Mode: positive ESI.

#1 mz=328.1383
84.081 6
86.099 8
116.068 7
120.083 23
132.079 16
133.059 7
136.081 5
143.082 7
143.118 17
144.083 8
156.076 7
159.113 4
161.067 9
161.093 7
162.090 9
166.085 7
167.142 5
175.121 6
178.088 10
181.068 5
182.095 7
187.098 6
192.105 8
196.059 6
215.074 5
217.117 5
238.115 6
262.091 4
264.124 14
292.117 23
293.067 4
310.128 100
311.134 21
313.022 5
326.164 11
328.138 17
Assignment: Ion formula C15H22NO7+; adduct and structure open. Estimated probability 0.99. RT = 57 s.
Peak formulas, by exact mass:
84.081 C5H10N+
166.085 C9H12NO2+
167.142 C11H19O+
262.091 C10H16NO7+ (loss of C5H6)
292.117 C15H18NO5+ (loss of 2 H2O)
310.128 C15H20NO6+ (loss of H2O)
328.138 precursor

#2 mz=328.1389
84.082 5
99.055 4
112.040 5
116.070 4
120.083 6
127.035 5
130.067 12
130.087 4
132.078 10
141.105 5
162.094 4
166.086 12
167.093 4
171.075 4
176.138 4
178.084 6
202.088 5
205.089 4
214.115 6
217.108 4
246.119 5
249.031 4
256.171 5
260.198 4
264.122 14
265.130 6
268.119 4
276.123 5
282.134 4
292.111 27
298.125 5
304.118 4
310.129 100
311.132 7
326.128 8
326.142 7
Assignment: C15H22NO7+; most likely C15H21NO7 as [M+H]+. No structure assigned. Estimated probability 0.98. RT = 58 s.
Peak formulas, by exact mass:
116.070 C5H10NO2+
166.086 C9H12NO2+
264.122 C14H18NO4+ (loss of CH2O2 + H2O)
282.134 C14H20NO5+ (loss of CH2O2)
310.129 C15H20NO6+ (loss of H2O)
Ranked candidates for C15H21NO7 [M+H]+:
O=CC(NC(Cc1ccccc1)C(=O)O)C(O)C(O)C(O)CO (22%)
none of these (78%)

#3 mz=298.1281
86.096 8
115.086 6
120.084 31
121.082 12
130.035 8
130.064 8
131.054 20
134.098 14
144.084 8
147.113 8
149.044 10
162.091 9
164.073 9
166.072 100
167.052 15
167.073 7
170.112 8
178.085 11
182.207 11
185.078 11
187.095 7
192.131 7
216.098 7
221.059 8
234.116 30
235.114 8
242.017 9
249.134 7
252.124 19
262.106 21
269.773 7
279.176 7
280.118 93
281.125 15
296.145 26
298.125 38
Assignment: Ion formula C14H20NO6+; adduct and structure open. Estimated probability 0.97. RT = 61 s.
Peak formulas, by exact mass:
86.096 C5H12N+
130.064 C9H8N+
149.044 C5H9O5+
162.091 C10H12NO+
166.072 C5H12NO5+
178.085 C10H12NO2+
252.124 C13H18NO4+ (loss of CH2O2)
280.118 C14H18NO5+ (loss of H2O)
281.125 C14H19NO5+•
298.125 precursor

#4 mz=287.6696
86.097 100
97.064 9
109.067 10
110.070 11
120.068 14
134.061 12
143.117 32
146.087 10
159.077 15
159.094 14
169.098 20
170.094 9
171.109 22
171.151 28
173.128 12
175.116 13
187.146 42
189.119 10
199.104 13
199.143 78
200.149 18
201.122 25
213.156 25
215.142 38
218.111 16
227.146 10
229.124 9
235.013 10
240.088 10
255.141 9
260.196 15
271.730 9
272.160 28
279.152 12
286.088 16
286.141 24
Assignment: Unknown. RT = 62 s

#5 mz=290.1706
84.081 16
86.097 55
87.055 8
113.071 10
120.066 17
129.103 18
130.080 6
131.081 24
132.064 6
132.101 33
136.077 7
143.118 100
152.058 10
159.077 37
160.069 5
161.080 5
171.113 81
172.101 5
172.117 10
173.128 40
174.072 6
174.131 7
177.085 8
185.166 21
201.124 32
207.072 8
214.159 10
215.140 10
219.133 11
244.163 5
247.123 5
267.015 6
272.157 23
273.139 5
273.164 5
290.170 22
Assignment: C12H24N3O5+; most likely C12H23N3O5 as [M+H]+. No structure assigned. Estimated probability 0.99. RT = 69 s.
Peak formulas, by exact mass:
84.081 C5H10N+
86.097 C5H12N+
87.055 C3H7N2O+
113.071 C5H9N2O+
120.066 C4H10NO3+
129.103 C6H13N2O+
131.081 C5H11N2O2+
132.101 C6H14NO2+
143.118 C7H15N2O+
159.077 C6H11N2O3+
171.113 C8H15N2O2+
173.128 C8H17N2O2+
185.166 C10H21N2O+
201.124 C9H17N2O3+ (loss of C3H7NO2)
219.133 C9H19N2O4+ (loss of C3H5NO)
290.170 precursor

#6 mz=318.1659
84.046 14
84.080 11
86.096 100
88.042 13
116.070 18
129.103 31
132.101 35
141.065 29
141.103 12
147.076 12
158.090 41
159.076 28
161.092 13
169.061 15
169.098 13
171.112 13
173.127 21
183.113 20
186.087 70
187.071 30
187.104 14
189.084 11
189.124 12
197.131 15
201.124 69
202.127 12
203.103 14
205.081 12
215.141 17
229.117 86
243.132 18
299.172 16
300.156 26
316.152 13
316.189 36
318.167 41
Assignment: C13H24N3O6+; most likely C13H23N3O6 as [M+H]+. No structure assigned. Class: Polypeptides. Estimated probability 0.96. RT = 72 s.
Peak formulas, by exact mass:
84.080 C5H10N+
86.096 C5H12N+
116.070 C5H10NO2+
129.103 C6H13N2O+
132.101 C6H14NO2+
141.065 C6H9N2O2+
147.076 C5H11N2O3+
159.076 C6H11N2O3+
161.092 C6H13N2O3+
169.061 C7H9N2O3+
169.098 C8H13N2O2+
171.112 C8H15N2O2+
183.113 C9H15N2O2+
186.087 C7H12N3O3+
187.071 C7H11N2O4+
189.124 C8H17N2O3+
203.103 C8H15N2O4+
205.081 C7H13N2O5+
300.156 C13H22N3O5+ (loss of H2O)
318.167 precursor

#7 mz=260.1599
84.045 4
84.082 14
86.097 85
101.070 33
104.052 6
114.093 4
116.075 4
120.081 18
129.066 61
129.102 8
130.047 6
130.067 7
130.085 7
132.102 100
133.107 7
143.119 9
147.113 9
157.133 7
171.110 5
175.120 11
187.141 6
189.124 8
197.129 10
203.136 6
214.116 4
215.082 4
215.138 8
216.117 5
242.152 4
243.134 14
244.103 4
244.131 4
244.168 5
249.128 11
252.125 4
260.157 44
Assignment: C11H22N3O4+; most likely C11H21N3O4 as [M+H]+. No structure assigned. Class: Carboxylic acids and derivatives. Estimated probability 0.96. RT = 72 s.
Peak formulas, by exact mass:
84.082 C5H10N+
86.097 C5H12N+
120.081 C8H10N+
129.066 C5H9N2O2+
129.102 C6H13N2O+
132.102 C6H14NO2+
143.119 C7H15N2O+
147.113 C6H15N2O2+
157.133 C8H17N2O+
189.124 C8H17N2O3+ (loss of C3H5NO)
197.129 C10H17N2O2+ (loss of CH5NO2)
215.138 C10H19N2O3+ (loss of CH3NO)
243.134 C11H19N2O4+ (loss of NH3)

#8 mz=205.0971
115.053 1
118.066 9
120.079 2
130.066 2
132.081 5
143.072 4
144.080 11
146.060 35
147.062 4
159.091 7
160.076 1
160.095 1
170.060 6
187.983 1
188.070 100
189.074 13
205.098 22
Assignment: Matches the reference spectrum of Tryptophan. Formula C11H12N2O2, ion [M+H]+, structure NC(Cc1c[nH]c2ccccc12)C(=O)O. Could also be O=C(O)CNCc1c[nH]c2ccccc12. Compound class: Indoles and derivatives. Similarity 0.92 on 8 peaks. RT = 74 s.
Peak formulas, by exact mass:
118.066 C8H8N+ (loss of C3H5NO2)
130.066 C9H8N+ (loss of C2H5NO2)
132.081 C9H10N+ (loss of C2H3NO2)
144.080 C10H10N+ (loss of CH3NO2)
146.060 C9H8NO+ (loss of C2H5NO)
159.091 C10H11N2+ (loss of CH2O2)
160.076 C10H10NO+ (loss of CH3NO)
170.060 C11H8NO+ (loss of H2O + NH3)
188.070 C11H10NO2+ (loss of NH3)
205.098 precursor

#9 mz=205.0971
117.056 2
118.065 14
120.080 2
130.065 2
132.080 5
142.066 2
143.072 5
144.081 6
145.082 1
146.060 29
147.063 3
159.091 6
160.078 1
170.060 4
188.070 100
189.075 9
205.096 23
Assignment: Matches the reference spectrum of Tryptophan. Formula C11H12N2O2, ion [M+H]+, structure NC(Cc1c[nH]c2ccccc12)C(=O)O. Ambiguous: O=C(O)CNCc1c[nH]c2ccccc12 fits too. Class: Organoheterocyclic compounds > Indoles and derivatives. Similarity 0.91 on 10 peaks. RT = 76 s.
Peak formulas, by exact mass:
118.065 C8H8N+ (loss of C3H5NO2)
130.065 C9H8N+ (loss of C2H5NO2)
132.080 C9H10N+ (loss of C2H3NO2)
142.066 C10H8N+ (loss of CH5NO2)
144.081 C10H10N+ (loss of CH3NO2)
146.060 C9H8NO+ (loss of C2H5NO)
159.091 C10H11N2+ (loss of CH2O2)
170.060 C11H8NO+ (loss of H2O + NH3)
188.070 C11H10NO2+ (loss of NH3)
205.096 precursor

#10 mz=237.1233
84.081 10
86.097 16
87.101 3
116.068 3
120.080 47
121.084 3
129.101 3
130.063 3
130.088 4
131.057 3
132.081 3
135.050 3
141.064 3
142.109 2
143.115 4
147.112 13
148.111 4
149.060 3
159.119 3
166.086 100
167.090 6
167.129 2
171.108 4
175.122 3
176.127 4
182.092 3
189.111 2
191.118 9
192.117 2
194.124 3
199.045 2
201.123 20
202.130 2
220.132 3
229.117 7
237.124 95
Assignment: C12H17N2O3+; most likely C12H16N2O3 as [M+H]+. No structure assigned. Class: Carboxylic acids and derivatives. Estimated probability 0.95. RT = 76 s.
Peak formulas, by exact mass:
84.081 C5H10N+
86.097 C5H12N+
120.080 C8H10N+
166.086 C9H12NO2+ (loss of C3H5NO)
191.118 C11H15N2O+ (loss of CH2O2)
237.124 precursor
Ranked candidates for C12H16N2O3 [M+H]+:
Ala-phe, CC(N)C(=O)NC(Cc1ccccc1)C(=O)O (26%)
beta-Ala-Phe, NCCC(=O)NC(Cc1ccccc1)C(=O)O (5%)
2-[[2-(methylamino)acetyl]amino]-3-phenylpropanoic acid, CNCC(=O)NC(Cc1ccccc1)C(=O)O (in silico) (3%)
none of these (66%)

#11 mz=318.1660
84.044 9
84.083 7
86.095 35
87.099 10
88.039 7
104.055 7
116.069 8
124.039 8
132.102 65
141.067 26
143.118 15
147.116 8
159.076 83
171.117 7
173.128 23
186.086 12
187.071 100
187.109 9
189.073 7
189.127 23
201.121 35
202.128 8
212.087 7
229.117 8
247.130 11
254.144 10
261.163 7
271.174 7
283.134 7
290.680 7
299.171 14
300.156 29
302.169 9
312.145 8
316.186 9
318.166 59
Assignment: C13H24N3O6+; most likely C13H23N3O6 as [M+H]+. No structure assigned. Estimated probability 0.92. RT = 78 s.
Peak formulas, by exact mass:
84.044 C4H6NO+
88.039 C3H6NO2+
124.039 C6H6NO2+
132.102 C6H14NO2+
143.118 C7H15N2O+
147.116 C11H15+
159.076 C6H11N2O3+
173.128 C8H17N2O2+
187.071 C7H11N2O4+
187.109 C8H15N2O3+
189.127 C11H15N3+•
212.087 C5H14N3O6+
247.130 C13H17N3O2+•
300.156 C13H22N3O5+ (loss of H2O)
318.166 precursor

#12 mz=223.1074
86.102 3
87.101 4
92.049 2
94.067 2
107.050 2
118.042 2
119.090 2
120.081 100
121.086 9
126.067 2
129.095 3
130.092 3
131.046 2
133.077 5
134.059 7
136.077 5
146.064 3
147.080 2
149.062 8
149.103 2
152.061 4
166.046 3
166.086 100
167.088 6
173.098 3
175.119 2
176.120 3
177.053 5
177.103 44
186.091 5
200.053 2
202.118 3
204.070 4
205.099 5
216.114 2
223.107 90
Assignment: Ion formula C11H15N2O3+; adduct and structure open. Another ion of the same compound would help confirm this. Estimated probability 0.91. RT = 79 s.
Peak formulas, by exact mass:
120.081 C8H10N+
134.059 C8H8NO+ (loss of C3H7NO2)
166.086 C9H12NO2+ (loss of C2H3NO)
177.103 C10H13N2O+ (loss of CH2O2)
223.107 precursor

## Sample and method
Organism: Mus musculus
MS platform: Bruker impact HD (Q-TOF)
Preparation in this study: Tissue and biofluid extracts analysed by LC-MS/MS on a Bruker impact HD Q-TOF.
Study design: Metabolomics of maternal and fetal tissues and biofluids in a mouse maternal immune stimulation (MIA) model at embryonic day 17.5. Dams were injected with saline or poly(I:C), and many organs were sampled to study the fetomaternal metabolome and the microbiome's role.
Time: embryonic day 17.5
Treatment: saline (vehicle control)
Project: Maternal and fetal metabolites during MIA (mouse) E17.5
Tags: Microbiome, pregnancy, fetomaternal
